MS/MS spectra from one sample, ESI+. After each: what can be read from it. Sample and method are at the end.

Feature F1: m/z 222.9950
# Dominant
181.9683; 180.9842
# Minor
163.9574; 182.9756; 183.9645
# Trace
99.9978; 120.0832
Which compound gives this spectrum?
Ion formula C4H7N4O3S2+; adduct and structure open. Estimated probability 0.97. Observed at 0.8 min.

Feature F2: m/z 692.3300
# Dominant
462.2667; 480.2820; 337.2540
# Major
126.0203 [C2H8NO3S+]; 463.2675
# Minor
450.2667; 481.2849; 319.2389 [C24H31+]; 338.2500; 355.2654; 482.2728; 622.0343; 480.2204; 325.2463
What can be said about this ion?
Ion C32H54NO13S+, likely [M+H]+ of C32H53NO13S; structure open. Likely class: Steroids and steroid derivatives. Estimated probability 0.90. Observed at 4.1 min.

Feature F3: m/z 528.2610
# Dominant
309.2553 [C23H33+]
# Major
355.2632; 337.2502 [C24H33O+]; 310.2612; 215.1770 [C16H23+]
# Minor
430.2989 [C26H40NO4+ (H2O4S lost)]; 149.1325 [C11H17+]; 199.1505 [C12H23S+]; 356.2643; 225.1626 [C17H21+]; 161.1309 [C12H17+]; 243.1706; 175.1469 [C13H19+]; 201.1618 [C15H21+]
Best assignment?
Ion C26H42NO8S+, likely [M+H]+ of C26H41NO8S; structure open. Likely class: Steroids and steroid derivatives. Estimated probability 0.92. Observed at 4.5 min.
Chance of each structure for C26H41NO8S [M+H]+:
  CC(CCC(=O)NCC(=O)O)C1CCC2C3CCC4CC(OS(=O)(=O)O)CCC4(C)C3CC(=O)C12C (in silico) 21%
  other 79%

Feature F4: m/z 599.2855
# Dominant
299.1370
# Minor
300.1419; 296.1268; 285.1228 [C16H17N2O3+]; 582.2601 [C34H36N3O6+ (NH3 lost)]; 313.1532; 267.1078 [C11H15N4O4+]; 583.2596 [C33H35N4O6+ (CH4 lost)]; 301.1584 [C22H21O+]; 287.1416; 204.0844; 599.2805 [precursor]
# Trace
522.2341 [C32H32N3O4+ (C2H7NO2 lost)]; 138.0532
Which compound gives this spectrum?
Ion C34H39N4O6+, likely [M+H]+ of C34H38N4O6; structure open. Likely class: Tetrapyrroles and derivatives. Estimated probability 0.96. Observed at 4.7 min.

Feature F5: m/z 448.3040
# Dominant
337.2519 [C24H33O+]; 227.1420 [C16H19O+]; 412.2850 [C26H38NO3+ (2 H2O lost)]; 209.1322 [C16H17+]; 199.1468 [C15H19+]; 213.1620 [C16H21+]
# Major
211.1474 [C16H19+]; 319.2421 [C24H31+]; 159.1153 [C12H15+]; 197.1305 [C15H17+]; 145.1009 [C11H13+]; 227.1793 [C17H23+]; 161.1334 [C12H17+]; 332.2196 [C20H30NO3+]
Best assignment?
Ion formula C26H42NO5+; adduct and structure open. Likely class: Steroids and steroid derivatives. Estimated probability 1.00. Observed at 4.7 min.

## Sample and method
Organism or sample type: Homo sapiens
Mass spectrometer: maXis
Material: plasma
Data set: S aureus infection biomarkers
Accession: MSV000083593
